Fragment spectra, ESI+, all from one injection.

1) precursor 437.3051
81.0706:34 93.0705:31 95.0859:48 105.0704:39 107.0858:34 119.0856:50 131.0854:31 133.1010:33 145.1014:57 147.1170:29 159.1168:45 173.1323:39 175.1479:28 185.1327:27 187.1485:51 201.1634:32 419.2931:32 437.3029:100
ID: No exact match. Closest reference: enoxolone, CC1(C(=O)O)CCC2(C)CCC3(C)C(=CC(=O)C4C5(C)CCC(O)C(C)(C)C5CCC43C)C2C1 ([M+H-H2O]+ 453.3363), shifted by -16.0313 (-CH4). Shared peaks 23, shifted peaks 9. Ion formula C29H41O3+. The scaffold is a hypothesis. Elutes at 5.4 min. Energy setting: 40.

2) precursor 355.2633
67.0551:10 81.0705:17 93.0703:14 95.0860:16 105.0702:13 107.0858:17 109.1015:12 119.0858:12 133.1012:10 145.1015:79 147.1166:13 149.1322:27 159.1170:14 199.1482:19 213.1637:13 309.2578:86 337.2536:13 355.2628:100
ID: Composition C24H35O2+; not identified further. May be an in-source fragment. Confidence 1.00. Elutes at 5.6 min. Energy setting: 40.

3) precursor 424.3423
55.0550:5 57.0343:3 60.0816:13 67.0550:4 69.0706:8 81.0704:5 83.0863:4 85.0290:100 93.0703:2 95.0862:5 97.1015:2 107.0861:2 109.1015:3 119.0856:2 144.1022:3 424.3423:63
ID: Composition C25H46NO4+; not identified further. Confidence 1.00. Elutes at 5.8 min. Energy setting: 40.

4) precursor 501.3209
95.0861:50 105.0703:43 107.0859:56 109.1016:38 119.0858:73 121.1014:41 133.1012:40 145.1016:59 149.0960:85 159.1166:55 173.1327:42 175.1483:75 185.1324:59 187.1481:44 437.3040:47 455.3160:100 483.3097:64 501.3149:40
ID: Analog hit: 9-acetyl-17-hydroxy-10,14-dimethyl-20-oxahexacyclo[11.9.0.0<2,10>.0<4,9>.0<14, 19>.0<19,21>]docosane | CC(=O)C12CCCCC1CC1C3CC4OC45CC(O)CCC5(C)C3CCC12C | [M+H-H2O]+ | delta +132.0423 | +C5H8O4. (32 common, 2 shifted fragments) Ion formula C30H45O6+. Treat the relationship as a lead only. Elutes at 5.3 min. Energy setting: 40.

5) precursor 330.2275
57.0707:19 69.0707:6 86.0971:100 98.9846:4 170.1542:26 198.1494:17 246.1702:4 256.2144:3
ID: Ion C17H32NO5+, likely [M+H]+ of C17H31NO5; structure open. Confidence 0.97. Elutes at 5.4 min. Energy setting: 40.

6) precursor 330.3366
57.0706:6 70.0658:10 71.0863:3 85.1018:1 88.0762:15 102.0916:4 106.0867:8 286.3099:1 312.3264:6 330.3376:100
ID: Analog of Lauryldiethanolamine (CCCCCCCCCCCCN(CCO)CCO); mass difference +56.0626, +C4H8. 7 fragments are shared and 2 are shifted. Formula C20H43NO2, [M+H]+. Suggests C4H8 more (longer chain). Elutes at 5.8 min. Energy setting: 40.

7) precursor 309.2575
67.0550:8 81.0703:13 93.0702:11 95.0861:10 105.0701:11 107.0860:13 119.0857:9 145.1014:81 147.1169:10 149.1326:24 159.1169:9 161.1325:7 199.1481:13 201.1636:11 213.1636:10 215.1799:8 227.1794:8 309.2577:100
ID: Composition C23H33+; not identified further. May be an in-source fragment. Confidence 0.98. Elutes at 5.6 min. Energy setting: 40.

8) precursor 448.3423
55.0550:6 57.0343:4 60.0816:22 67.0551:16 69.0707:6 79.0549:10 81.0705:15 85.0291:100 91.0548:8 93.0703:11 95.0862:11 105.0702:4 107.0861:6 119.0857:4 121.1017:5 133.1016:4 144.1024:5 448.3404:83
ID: [M+H]+ of CAR 20:4, C27H45NO4; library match, given at the level the spectrum supports. Elutes at 5.8 min. Energy setting: 40.

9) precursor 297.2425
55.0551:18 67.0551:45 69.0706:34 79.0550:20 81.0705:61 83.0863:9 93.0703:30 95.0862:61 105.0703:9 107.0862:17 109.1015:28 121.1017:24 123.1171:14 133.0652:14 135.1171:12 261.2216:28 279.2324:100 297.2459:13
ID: Composition C18H33O3+; not identified further. Confidence 1.00. Elutes at 5.4 min. Energy setting: 40.

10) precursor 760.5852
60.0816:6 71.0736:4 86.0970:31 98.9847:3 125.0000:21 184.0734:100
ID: Fragments are those of a phosphatidylcholine. Mass fits PC 34:1, C42H82NO8P, as [M+H]+. Elutes at 5.5 min. Energy setting: 40.

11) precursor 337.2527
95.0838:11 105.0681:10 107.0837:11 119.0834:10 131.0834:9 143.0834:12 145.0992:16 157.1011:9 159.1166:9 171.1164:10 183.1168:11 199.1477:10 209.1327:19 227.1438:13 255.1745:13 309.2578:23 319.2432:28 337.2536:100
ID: Composition C24H33O+; not identified further. May be an in-source fragment. Confidence 0.98. Elutes at 5.6 min. Energy setting: 40.

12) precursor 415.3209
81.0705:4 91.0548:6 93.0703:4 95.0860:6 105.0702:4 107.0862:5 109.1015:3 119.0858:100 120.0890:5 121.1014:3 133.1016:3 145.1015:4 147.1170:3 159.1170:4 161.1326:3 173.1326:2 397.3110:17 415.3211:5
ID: Composition C27H43O3+; not identified further. Confidence 1.00. Elutes at 5.5 min. Energy setting: 40.

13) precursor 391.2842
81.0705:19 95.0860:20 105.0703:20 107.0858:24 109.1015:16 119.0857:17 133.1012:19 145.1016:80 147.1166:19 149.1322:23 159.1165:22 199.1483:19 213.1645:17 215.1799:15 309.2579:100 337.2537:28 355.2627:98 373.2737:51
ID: C24H38O4, seen as [M+H]+. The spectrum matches 12-Ketolithocholic acid, CC(CCC(=O)O)C1CCC2C3CCC4CC(O)CCC4(C)C3CC(=O)C12C (MSI level 2). Elutes at 5.6 min. Energy setting: 40.

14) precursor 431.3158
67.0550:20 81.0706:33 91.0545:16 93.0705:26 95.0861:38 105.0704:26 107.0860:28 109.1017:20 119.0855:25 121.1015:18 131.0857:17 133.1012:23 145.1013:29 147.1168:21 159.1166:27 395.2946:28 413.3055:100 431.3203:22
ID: Composition C27H43O4+; not identified further. Confidence 1.00. Elutes at 5.4 min. Energy setting: 40.

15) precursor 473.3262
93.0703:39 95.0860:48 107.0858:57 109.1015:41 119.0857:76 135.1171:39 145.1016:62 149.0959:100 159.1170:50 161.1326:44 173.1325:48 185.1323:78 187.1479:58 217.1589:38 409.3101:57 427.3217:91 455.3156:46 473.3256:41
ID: Ion C29H45O5+, likely [M+H]+ of C29H44O5; structure open. Confidence 0.93. Elutes at 5.3 min. Energy setting: 40.

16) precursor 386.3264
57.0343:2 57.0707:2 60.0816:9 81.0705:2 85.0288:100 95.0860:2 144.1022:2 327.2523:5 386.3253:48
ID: [M+H]+ of CAR 15:0, C22H43NO4 (rule-based lipid annotation). Elutes at 5.8 min. Energy setting: 40.

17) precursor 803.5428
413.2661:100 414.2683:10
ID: Composition C48H76NaO8+; not identified further. Confidence 0.97. Elutes at 5.6 min. Energy setting: 40.

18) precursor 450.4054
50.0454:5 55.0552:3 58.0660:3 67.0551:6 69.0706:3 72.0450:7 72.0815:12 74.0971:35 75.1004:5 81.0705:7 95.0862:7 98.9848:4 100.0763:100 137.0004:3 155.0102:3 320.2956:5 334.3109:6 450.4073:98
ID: Ion C27H52N3O2+, likely [M+H]+ of C27H51N3O2; structure open. Confidence 0.87. Elutes at 5.5 min. Energy setting: 40.
Possible structures for C27H51N3O2 [M+H]+ (probability): CCCCCC=CCC=CCCCCCCCC(=O)NCCCCNCCCNC(C)=O (in silico) (0.17) | other (0.83)

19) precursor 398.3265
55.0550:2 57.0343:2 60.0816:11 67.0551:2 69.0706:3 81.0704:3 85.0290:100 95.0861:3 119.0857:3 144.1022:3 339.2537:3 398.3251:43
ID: Composition C23H44NO4+; not identified further. Confidence 1.00. Elutes at 5.6 min. Energy setting: 40.

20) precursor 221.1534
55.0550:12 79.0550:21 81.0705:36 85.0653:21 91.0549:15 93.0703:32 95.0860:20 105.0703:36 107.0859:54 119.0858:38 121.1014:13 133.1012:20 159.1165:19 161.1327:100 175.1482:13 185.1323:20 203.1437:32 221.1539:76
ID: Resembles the [M+H-H2O]+ spectrum of 7-methylidene-10-oxo-4-propan-2-ylundec-5-enoic acid (C=C(C=CC(CCC(=O)O)C(C)C)CCC(C)=O, m/z 235.1693); the precursor differs by -CH2. (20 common, 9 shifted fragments) That gives C14H21O2+. The scaffold is a hypothesis. Elutes at 5.2 min. Energy setting: 40.

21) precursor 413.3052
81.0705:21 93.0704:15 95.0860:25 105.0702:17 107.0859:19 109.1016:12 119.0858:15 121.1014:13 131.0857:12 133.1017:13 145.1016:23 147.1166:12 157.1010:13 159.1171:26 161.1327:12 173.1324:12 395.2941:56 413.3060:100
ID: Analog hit: 9-acetyl-17-hydroxy-10,14-dimethyl-20-oxahexacyclo[11.9.0.0<2,10>.0<4,9>.0<14, 19>.0<19,21>]docosane | CC(=O)C12CCCCC1CC1C3CC4OC45CC(O)CCC5(C)C3CCC12C | [M+H-H2O]+ | delta +44.0262 | +C2H4O. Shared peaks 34, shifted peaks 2. That gives C27H41O3+. Treat the relationship as a lead only. Elutes at 5.4 min. Energy setting: 40.

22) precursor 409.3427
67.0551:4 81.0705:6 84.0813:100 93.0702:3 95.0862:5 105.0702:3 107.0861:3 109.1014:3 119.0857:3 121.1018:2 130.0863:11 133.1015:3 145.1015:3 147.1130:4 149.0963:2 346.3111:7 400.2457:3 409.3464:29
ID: Ion C24H45N2O3+, likely [M+H]+ of C24H44N2O3; structure open. Confidence 0.95. Elutes at 5.7 min. Energy setting: 40.

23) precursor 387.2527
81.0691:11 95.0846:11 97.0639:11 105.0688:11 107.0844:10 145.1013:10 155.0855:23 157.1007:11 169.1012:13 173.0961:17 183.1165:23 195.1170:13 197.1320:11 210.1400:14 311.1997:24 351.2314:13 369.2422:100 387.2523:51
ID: Composition C24H35O4+; not identified further. Another ion of the same compound would help confirm this. Confidence 0.91. Elutes at 5.2 min. Energy setting: 40.

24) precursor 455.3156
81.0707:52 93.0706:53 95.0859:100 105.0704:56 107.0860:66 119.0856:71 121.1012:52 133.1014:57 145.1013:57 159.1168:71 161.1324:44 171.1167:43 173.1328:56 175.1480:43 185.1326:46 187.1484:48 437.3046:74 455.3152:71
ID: Composition C29H43O4+; not identified further. Confidence 1.00. Elutes at 5.4 min. Energy setting: 40.

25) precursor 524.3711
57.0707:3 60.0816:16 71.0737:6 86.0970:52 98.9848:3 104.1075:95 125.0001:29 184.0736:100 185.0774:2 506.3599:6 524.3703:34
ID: LPC 18:0, C26H54NO7P, [M+H]+; lysophosphatidylcholine by its class-specific fragments. Elutes at 5.4 min. Energy setting: 40.

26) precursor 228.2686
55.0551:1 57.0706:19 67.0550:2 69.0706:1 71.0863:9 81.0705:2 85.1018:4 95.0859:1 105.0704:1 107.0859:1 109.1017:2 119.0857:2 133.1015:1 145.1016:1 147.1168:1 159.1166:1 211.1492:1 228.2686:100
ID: Composition C15H34N+; not identified further. Confidence 1.00. Elutes at 5.4 min. Energy setting: 40.

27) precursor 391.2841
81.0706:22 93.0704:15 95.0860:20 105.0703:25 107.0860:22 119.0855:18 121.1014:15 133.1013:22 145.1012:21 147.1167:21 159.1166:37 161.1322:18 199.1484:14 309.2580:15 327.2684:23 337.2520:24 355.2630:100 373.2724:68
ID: Ion C24H39O4+, likely [M+H]+ of C24H38O4; structure open. Confidence 0.80. Elutes at 5.3 min. Energy setting: 40.
Possible structures for C24H38O4 [M+H]+ (probability): CC(CCC(=O)O)C1CCC2C3CC(=O)C4CC(O)CCC4(C)C3CCC12C (0.09) | 3beta,7beta-Dihydroxychol-5-en-24-oic Acid, CC(CCC(=O)O)C1CCC2C3C(O)C=C4CC(O)CCC4(C)C3CCC12C (0.05) | other (0.86)

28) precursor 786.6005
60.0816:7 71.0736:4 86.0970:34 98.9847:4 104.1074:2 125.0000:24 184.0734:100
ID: Lipid: PC 36:2 (C44H84NO8P, [M+H]+). Elutes at 5.5 min. Energy setting: 40.

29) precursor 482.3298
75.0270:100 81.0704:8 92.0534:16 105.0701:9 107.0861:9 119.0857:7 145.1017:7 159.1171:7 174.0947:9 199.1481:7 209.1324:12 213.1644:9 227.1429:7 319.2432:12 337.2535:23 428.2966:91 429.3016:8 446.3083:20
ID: Ion C27H48NO4S+, likely [M+H]+ of C27H47NO4S; structure open. Confidence 0.99. Elutes at 5.3 min. Energy setting: 40.
Possible structures for C27H47NO4S [M+H]+ (probability): CSCCNC(=O)CCC(C)C1CCC2C3C(O)CC4CC(O)CCC4(C)C3CC(O)C12C (0.45) | CSCCNC(=O)CCC(C)C1CCC2C3C(O)C(O)C4CC(O)CCC4(C)C3CCC12C (0.14) | CSCCNC(=O)CCC(C)C1C(O)CC2C3C(O)CC4CC(O)CCC4(C)C3CCC21C (in silico) (0.03) | other (0.38)

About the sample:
Organism or sample type: Mus musculus
Mass spectrometer: ABI Sciex 5600 TripleTOF
Treatment: ovariectomy plus saline injection
Material: Feces
Sample metadata: sample source: feces; chromatography: Reversed phase; ACQUITY UPLC BEH C18 (100 x 2.1mm,1.7um)
Study: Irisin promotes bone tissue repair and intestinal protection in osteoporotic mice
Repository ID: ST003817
